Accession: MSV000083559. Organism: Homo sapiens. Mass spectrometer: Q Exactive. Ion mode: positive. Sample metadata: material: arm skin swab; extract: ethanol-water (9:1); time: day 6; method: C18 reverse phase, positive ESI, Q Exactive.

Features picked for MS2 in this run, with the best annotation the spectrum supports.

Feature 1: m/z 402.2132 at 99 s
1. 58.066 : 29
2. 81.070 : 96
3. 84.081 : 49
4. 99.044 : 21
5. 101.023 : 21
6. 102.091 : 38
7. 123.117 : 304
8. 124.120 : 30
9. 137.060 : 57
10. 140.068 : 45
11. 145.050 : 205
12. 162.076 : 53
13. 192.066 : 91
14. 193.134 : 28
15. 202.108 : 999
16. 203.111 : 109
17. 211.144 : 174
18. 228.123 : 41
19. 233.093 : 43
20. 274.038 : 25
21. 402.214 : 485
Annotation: Ion C19H32NO8+, likely [M+H]+ of C19H31NO8; structure open. Likely class: Carboxylic acids and derivatives.
Candidates for C19H31NO8 [M+H]+, with the chance of each: 22% CC1(C)CC(OC(=O)CCC(=O)O)CC(C)(C)N1CCOC(=O)CCC(=O)O (in silico) | 78% other
Fragment ions: 81.070 = C6H9+ | 84.081 = C5H10N+ | 123.117 = C9H15+ | 137.060 = C8H9O2+ | 145.050 = C6H9O4+ | 162.076 = C6H12NO4+ | 192.066 = C10H10NO3+ | 202.108 = C9H16NO4+ | 228.123 = C11H18NO4+ (loss of C8H14O4) | 402.214 = C19H32NO8+ (precursor)

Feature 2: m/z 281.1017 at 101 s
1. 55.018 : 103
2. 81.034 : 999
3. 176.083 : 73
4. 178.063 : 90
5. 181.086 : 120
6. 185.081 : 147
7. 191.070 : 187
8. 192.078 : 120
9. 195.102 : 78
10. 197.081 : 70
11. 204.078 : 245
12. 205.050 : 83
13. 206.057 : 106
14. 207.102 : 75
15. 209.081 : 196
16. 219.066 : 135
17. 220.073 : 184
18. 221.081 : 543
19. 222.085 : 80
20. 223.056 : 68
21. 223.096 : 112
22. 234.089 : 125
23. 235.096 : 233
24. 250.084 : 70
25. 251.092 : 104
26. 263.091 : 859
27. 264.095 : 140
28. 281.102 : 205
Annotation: Composition C14H17O6+; not identified further.
Fragment ions: 55.018 = C3H3O+ | 81.034 = C5H5O+ | 181.086 = C10H13O3+ (loss of C4H4O3) | 185.081 = C9H13O4+ (loss of C5H4O2) | 191.070 = C11H11O3+ (loss of C3H6O3) | 192.078 = C11H12O3+• | 195.102 = C11H15O3+ (loss of C3H2O3) | 197.081 = C10H13O4+ (loss of C4H4O2) | 204.078 = C12H12O3+• | 205.050 = C11H9O4+ (loss of C3H8O2) | 206.057 = C11H10O4+• | 207.102 = C12H15O3+ (loss of C2H2O3) | 209.081 = C11H13O4+ (loss of C3H4O2) | 219.066 = C12H11O4+ (loss of C2H6O2) | 220.073 = C12H12O4+• | 221.081 = C12H13O4+ (loss of C2H4O2) | 223.096 = C12H15O4+ (loss of C2H2O2) | 234.089 = C13H14O4+• | 235.096 = C13H15O4+ (loss of CH2O2) | 251.092 = C13H15O5+ (loss of CH2O) | 263.091 = C14H15O5+ (loss of H2O) | 281.102 = C14H17O6+ (precursor)

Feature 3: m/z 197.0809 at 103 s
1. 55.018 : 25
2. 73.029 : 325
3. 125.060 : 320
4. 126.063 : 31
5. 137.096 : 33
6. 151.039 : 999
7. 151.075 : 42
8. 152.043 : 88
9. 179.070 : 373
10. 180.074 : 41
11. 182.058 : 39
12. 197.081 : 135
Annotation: Composition C10H13O4+; not identified further. Likely class: Organooxygen compounds.
Fragment ions: 73.029 = C3H5O2+ (loss of C7H8O2) | 125.060 = C7H9O2+ (loss of C3H4O2) | 151.039 = C8H7O3+ (loss of C2H6O) | 151.075 = C9H11O2+ (loss of CH2O2) | 179.070 = C10H11O3+ (loss of H2O) | 197.081 = C10H13O4+ (precursor)

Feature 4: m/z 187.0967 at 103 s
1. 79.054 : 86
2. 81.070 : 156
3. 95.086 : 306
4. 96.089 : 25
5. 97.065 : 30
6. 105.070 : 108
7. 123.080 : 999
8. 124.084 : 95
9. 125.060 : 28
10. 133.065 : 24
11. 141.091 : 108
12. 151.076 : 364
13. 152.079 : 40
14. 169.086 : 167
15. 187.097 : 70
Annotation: Composition C9H15O4+; not identified further.
Fragment ions: 79.054 = C6H7+ (loss of C3H8O4) | 81.070 = C6H9+ (loss of C3H6O4) | 95.086 = C7H11+ (loss of C2H4O4) | 105.070 = C8H9+ (loss of CH6O4) | 123.080 = C8H11O+ (loss of CH2O2 + H2O) | 141.091 = C8H13O2+ (loss of CH2O2) | 151.076 = C9H11O2+ (loss of 2 H2O) | 169.086 = C9H13O3+ (loss of H2O) | 187.097 = C9H15O4+ (precursor)

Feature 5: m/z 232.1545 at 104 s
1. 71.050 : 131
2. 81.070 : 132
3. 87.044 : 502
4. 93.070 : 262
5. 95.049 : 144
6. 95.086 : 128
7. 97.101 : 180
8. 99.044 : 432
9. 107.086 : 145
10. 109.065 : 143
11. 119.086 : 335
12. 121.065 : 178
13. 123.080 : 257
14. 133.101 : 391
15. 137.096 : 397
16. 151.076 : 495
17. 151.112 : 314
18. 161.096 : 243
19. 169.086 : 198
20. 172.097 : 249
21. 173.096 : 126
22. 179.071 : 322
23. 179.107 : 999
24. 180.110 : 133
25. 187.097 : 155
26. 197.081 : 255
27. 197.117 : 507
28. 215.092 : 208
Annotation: Composition C11H22NO4+; not identified further.
Fragment ions: 71.050 = C4H7O+ (loss of C7H15NO3) | 81.070 = C6H9+ (loss of C5H13NO4) | 87.044 = C4H7O2+ (loss of C7H15NO2) | 93.070 = C7H9+ (loss of C4H13NO4) | 95.049 = C6H7O+ (loss of C5H15NO3) | 95.086 = C7H11+ (loss of C4H11NO4) | 97.101 = C7H13+ (loss of C4H9NO4) | 99.044 = C5H7O2+ (loss of C6H15NO2) | 107.086 = C8H11+ (loss of C3H11NO4) | 109.065 = C7H9O+ (loss of C4H13NO3) | 119.086 = C9H11+ (loss of C2H11NO4) | 121.065 = C8H9O+ (loss of C3H13NO3) | 123.080 = C8H11O+ (loss of C3H11NO3) | 133.101 = C10H13+ (loss of CH9NO4) | 137.096 = C9H13O+ (loss of C2H9NO3) | 151.076 = C9H11O2+ (loss of C2H11NO2) | 151.112 = C10H15O+ (loss of CH7NO3) | 161.096 = C11H13O+ (loss of H9NO3) | 169.086 = C9H13O3+ (loss of C2H9NO) | 172.097 = C8H14NO3+ (loss of C3H8O) | 179.107 = C11H15O2+ (loss of 2 H2O + NH3) | 187.097 = C9H15O4+ (loss of C2H7N) | 197.117 = C11H17O3+ (loss of H2O + NH3)
